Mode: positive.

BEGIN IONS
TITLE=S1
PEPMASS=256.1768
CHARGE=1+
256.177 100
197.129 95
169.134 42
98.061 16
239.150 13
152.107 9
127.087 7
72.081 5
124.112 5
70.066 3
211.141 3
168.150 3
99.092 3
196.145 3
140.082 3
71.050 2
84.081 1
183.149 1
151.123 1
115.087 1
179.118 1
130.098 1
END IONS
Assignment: Peaks explained: 197.129 C10H17N2O2+, 169.134 C9H17N2O+. Likely formula C11H21N5O2 ([M+H]+, ion C11H22N5O2+). Class: Carboxylic acids and derivatives. Confidence 0.98. Eluted at 190 s.
Candidates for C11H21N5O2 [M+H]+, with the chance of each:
  CC(C)C1NC(=O)C(CCCNC(=N)N)NC1=O (in silico) (0.20)
  other (0.80)

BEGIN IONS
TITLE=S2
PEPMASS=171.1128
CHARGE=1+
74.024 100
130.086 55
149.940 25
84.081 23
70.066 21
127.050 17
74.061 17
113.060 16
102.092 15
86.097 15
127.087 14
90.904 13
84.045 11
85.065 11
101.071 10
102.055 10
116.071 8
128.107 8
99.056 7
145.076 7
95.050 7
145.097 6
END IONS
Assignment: Composition C8H15N2O2+; not identified further. Confidence 1.00. Eluted at 164 s.

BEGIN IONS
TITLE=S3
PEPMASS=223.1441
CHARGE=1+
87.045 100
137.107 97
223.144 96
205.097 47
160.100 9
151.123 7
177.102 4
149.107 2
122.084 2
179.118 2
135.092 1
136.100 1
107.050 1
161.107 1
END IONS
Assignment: Peaks explained: 151.123 C9H15N2+, 137.107 C8H13N2+, 87.045 C4H7O2+. Composition C12H19N2O2+; not identified further. Confidence 1.00. Eluted at 220 s.

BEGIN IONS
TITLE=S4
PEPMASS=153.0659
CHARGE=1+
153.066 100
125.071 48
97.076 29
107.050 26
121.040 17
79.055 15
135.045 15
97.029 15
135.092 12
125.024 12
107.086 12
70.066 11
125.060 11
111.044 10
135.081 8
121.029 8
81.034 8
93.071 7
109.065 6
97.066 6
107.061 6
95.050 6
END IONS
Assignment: Composition C7H9N2O2+; not identified further. Confidence 0.98. Eluted at 192 s.

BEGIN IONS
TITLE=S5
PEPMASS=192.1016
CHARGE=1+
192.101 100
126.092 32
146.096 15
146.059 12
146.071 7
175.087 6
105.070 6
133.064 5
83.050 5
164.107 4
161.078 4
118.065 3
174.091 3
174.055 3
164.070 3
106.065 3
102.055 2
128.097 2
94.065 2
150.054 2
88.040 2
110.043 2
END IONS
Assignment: Composition C11H14NO2+; not identified further. Confidence 0.91. Eluted at 217 s.

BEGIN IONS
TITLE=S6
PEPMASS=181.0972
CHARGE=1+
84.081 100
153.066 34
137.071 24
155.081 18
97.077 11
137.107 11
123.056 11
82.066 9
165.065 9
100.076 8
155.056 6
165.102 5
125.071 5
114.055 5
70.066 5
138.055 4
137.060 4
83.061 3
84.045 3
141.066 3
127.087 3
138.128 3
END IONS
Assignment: Fragment formulas: 153.066 C7H9N2O2+, 137.071 C7H9N2O+, 84.081 C5H10N+. Composition C9H13N2O2+; not identified further. Confidence 0.99. Eluted at 168 s.

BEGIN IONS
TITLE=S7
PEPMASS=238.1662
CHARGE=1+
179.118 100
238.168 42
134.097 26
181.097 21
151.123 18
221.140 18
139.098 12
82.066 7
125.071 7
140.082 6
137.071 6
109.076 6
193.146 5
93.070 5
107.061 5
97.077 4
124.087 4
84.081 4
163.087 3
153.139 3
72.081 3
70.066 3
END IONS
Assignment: Fragments: 179.118 C10H15N2O+, 151.123 C9H15N2+, 134.097 C9H12N+. Likely formula C11H19N5O ([M+H]+, ion C11H20N5O+). Confidence 0.83. Eluted at 183 s.

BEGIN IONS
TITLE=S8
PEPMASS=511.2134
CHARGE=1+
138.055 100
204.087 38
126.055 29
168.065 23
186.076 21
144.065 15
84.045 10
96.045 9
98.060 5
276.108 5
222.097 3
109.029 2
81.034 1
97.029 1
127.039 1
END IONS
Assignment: Peaks explained: 204.087 C8H14NO5+, 138.055 C7H8NO2+, 126.055 C6H8NO2+. Composition C20H35N2O13+; not identified further. Class: Organooxygen compounds. Confidence 1.00. Eluted at 212 s.

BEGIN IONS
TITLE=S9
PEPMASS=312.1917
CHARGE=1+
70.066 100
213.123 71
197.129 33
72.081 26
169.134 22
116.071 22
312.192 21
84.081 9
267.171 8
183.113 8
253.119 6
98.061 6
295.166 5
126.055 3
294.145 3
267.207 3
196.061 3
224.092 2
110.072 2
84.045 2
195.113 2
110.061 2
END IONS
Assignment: Diagnostic: 72.081 valine immonium, 70.066 pyrrolinium (proline/pyrrolidine immonium). Neutral formula C15H25N3O4 ([M+H]+); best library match Val-pro-pro, SMILES C1CC(C(=O)N2CCCC2C(=O)O)N(C(=O)C(N)C(C)C)C1. Belongs to Organic Polymers / Polypeptides. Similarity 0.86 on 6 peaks. Eluted at 172 s.

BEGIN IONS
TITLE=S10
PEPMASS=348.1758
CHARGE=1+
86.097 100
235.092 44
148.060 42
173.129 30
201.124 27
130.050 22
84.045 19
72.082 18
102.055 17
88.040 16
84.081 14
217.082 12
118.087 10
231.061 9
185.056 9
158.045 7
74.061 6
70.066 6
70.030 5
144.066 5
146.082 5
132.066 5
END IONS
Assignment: Fragments: 235.092 C8H15N2O6+, 148.060 C5H10NO4+, 86.097 C5H12N+. Likely formula C14H25N3O7 ([M+H]+, ion C14H26N3O7+). Class: Polypeptides. Confidence 0.94. Eluted at 208 s.
Candidates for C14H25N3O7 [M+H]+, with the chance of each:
  Ile-Ser-Glu, CCC(C)C(N)C(=O)NC(CO)C(=O)NC(CCC(=O)O)C(=O)O (0.10)
  Leu-Ser-Glu, CC(C)CC(N)C(=O)NC(CO)C(=O)NC(CCC(=O)O)C(=O)O (0.06)
  other (0.84)

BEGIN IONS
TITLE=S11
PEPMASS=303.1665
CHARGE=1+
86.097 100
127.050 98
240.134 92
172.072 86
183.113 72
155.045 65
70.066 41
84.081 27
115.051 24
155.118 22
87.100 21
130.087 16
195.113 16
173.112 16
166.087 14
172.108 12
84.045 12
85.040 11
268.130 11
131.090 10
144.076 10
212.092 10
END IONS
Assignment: Likely formula C12H22N4O5 ([M+H]+, ion C12H23N4O5+). Confidence 0.98. Eluted at 207 s.
Candidates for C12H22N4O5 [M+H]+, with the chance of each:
  Gly-Asn-Ile, CCC(C)C(NC(=O)C(CC(N)=O)NC(=O)CN)C(=O)O (0.26)
  Neuromedin B (1-3), CC(C)CC(NC(=O)C(CC(N)=O)NC(=O)CN)C(=O)O (0.03)
  other (0.71)

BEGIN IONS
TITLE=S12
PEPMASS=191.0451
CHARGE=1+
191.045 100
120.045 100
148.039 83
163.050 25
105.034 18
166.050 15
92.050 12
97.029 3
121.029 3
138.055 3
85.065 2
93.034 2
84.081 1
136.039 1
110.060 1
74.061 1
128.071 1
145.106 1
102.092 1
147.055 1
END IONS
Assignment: Fragment formulas: 148.039 C8H6NO2+, 120.045 C7H6NO+. Composition C9H7N2O3+; not identified further. Confidence 1.00. Eluted at 177 s.

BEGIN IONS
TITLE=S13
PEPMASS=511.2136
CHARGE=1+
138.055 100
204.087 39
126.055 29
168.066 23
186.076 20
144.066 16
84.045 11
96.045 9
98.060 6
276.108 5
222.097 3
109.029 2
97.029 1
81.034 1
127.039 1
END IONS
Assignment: Composition C20H35N2O13+; not identified further. Class: Organooxygen compounds. Confidence 1.00. Eluted at 187 s.

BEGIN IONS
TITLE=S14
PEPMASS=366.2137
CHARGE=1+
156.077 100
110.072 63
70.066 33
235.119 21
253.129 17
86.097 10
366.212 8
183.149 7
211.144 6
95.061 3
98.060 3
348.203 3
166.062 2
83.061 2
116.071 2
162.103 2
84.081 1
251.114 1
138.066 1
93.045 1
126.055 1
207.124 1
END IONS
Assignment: Main product ions: 253.129 C11H17N4O3+, 235.119 C11H15N4O2+, 156.077 C6H10N3O2+, 110.072 C5H8N3+, 86.097 C5H12N+, 70.066 C4H8N+. Likely formula C17H27N5O4 ([M+H]+, ion C17H28N5O4+). Confidence 1.00. Eluted at 191 s.
Candidates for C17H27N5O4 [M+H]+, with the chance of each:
  CC(C)CC(N)C(=O)N1CCCC1C(=O)NC(Cc1cnc[nH]1)C(=O)O (0.49)
  CCC(C)C(N)C(=O)N1CCCC1C(=O)NC(Cc1cnc[nH]1)C(=O)O (0.06)
  other (0.45)

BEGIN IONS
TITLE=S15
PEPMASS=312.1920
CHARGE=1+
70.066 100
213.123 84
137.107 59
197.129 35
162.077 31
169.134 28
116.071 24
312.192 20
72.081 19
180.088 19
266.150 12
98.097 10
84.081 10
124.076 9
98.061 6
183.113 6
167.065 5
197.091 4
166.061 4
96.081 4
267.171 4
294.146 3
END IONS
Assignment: [M+H]+ of C15H25N3O4: Val-pro-pro, CC(C)C(N)C(=O)N1CCCC1C(=O)N1CCCC1C(=O)O, or an isomer much like it. Class: Polypeptides. Confidence 0.93. Eluted at 224 s.
Candidates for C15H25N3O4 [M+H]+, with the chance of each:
  Val-pro-pro, CC(C)C(N)C(=O)N1CCCC1C(=O)N1CCCC1C(=O)O (0.93)
  other (0.07)

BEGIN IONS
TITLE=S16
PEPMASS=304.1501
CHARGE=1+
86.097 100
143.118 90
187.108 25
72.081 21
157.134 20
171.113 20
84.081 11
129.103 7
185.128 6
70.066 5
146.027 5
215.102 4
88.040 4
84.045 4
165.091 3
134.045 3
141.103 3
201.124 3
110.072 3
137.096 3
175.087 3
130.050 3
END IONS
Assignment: Likely formula C12H21N3O6 ([M+H]+, ion C12H22N3O6+). Confidence 0.96. Eluted at 185 s.
Candidates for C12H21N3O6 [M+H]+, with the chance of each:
  Gly-Ile-Asp, CCC(C)C(NC(=O)CN)C(=O)NC(CC(=O)O)C(=O)O (0.10)
  Gly-Leu-Asp, CC(C)CC(NC(=O)CN)C(=O)NC(CC(=O)O)C(=O)O (0.06)
  other (0.84)

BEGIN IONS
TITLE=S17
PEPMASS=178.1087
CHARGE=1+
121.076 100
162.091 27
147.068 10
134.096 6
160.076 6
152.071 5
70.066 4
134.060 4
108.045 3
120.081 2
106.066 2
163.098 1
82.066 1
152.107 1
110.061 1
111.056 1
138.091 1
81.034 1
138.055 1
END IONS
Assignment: Likely formula C8H11N5 ([M+H]+, ion C8H12N5+). Confidence 0.96. Eluted at 175 s.

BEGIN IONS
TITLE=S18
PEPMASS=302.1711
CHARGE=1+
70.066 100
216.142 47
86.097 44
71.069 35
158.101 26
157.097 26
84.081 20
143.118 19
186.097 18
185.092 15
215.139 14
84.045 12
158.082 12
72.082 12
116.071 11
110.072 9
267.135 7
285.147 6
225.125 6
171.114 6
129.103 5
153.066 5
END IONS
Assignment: Fragment formulas: 185.092 C8H13N2O3+, 157.097 C7H13N2O2+, 143.118 C7H15N2O+, 86.097 C5H12N+, 84.081 C5H10N+, 70.066 C4H8N+. Likely formula C13H23N3O5 ([M+H]+, ion C13H24N3O5+). Confidence 0.93. Eluted at 194 s.

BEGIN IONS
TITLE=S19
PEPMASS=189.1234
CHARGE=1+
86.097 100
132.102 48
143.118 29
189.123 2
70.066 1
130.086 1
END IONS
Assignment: Likely formula C8H16N2O3 ([M+H]+, ion C8H17N2O3+). Class: Carboxylic acids and derivatives. Confidence 0.98. Eluted at 210 s.
Candidates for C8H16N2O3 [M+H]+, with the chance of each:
  Gly-Ile, CCC(C)C(NC(=O)CN)C(=O)O (0.16)
  Gly-Leu, CC(C)CC(NC(=O)CN)C(=O)O (0.12)
  other (0.72)

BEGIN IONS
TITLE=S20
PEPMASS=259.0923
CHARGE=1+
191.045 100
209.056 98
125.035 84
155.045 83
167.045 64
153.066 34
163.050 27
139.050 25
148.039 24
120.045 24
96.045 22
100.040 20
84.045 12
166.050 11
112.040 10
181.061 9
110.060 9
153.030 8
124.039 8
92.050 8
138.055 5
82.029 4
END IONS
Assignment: Peaks explained: 209.056 C9H9N2O4+, 191.045 C9H7N2O3+, 125.035 C5H5N2O2+. Likely formula C10H14N2O6 ([M+H]+, ion C10H15N2O6+). Confidence 1.00. Eluted at 174 s.

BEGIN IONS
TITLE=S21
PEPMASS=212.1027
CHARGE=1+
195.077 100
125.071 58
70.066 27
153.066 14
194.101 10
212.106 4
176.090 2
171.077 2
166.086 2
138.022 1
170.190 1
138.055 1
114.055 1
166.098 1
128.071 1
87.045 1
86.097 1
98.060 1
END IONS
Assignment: Likely formula C9H13N3O3 ([M+H]+, ion C9H14N3O3+). Class: Carboxylic acids and derivatives. Confidence 0.97. Eluted at 181 s.
Candidates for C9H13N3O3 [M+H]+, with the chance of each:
  NC(=O)CC1NC(=O)C2CCCN2C1=O (in silico) (0.12)
  other (0.88)

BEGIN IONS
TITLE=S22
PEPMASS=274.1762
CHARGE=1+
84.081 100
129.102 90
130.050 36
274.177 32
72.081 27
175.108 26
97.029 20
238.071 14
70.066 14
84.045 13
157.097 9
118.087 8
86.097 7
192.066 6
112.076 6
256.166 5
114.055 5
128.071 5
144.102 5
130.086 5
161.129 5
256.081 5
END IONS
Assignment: Likely formula C12H23N3O4 ([M+H]+, ion C12H24N3O4+). Class: Carboxylic acids and derivatives. Confidence 0.93. Eluted at 179 s.

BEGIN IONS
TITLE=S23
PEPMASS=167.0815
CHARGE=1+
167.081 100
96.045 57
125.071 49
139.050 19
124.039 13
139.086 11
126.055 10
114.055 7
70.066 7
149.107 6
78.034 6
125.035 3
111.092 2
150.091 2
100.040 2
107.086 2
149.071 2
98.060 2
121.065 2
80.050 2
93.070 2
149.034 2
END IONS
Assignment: Fragments: 139.086 C7H11N2O+, 139.050 C6H7N2O2+, 126.055 C6H8NO2+, 125.071 C6H9N2O+, 124.039 C6H6NO2+, 96.045 C5H6NO+. Composition C8H11N2O2+; not identified further. Confidence 0.99. Eluted at 175 s.

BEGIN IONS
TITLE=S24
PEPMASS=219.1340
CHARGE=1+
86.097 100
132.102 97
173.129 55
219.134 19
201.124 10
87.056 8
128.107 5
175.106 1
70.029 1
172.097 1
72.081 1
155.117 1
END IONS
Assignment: Assigned ions: 132.102 C6H14NO2+, 86.097 C5H12N+. Likely formula C9H18N2O4 ([M+H]+, ion C9H19N2O4+). Class: Carboxylic acids and derivatives. Confidence 0.97. Eluted at 187 s.
Candidates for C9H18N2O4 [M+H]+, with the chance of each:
  Serylleucine, CC(C)CC(NC(=O)C(N)CO)C(=O)O (0.30)
  Ser-Ile, CCC(C)C(NC(=O)C(N)CO)C(=O)O (0.06)
  other (0.64)

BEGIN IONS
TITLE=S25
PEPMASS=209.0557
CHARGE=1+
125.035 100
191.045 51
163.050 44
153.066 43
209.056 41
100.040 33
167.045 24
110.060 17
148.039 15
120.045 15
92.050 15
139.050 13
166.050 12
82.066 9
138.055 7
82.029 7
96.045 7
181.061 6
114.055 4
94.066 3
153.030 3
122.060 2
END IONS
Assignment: Composition C9H9N2O4+; not identified further. Confidence 0.97. Eluted at 174 s.

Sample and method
Organism: Streptomyces cattleya
Mass spectrometer: Q Exactive
Medium: R5A
Extract: methanol
Genotype: wild type
Study: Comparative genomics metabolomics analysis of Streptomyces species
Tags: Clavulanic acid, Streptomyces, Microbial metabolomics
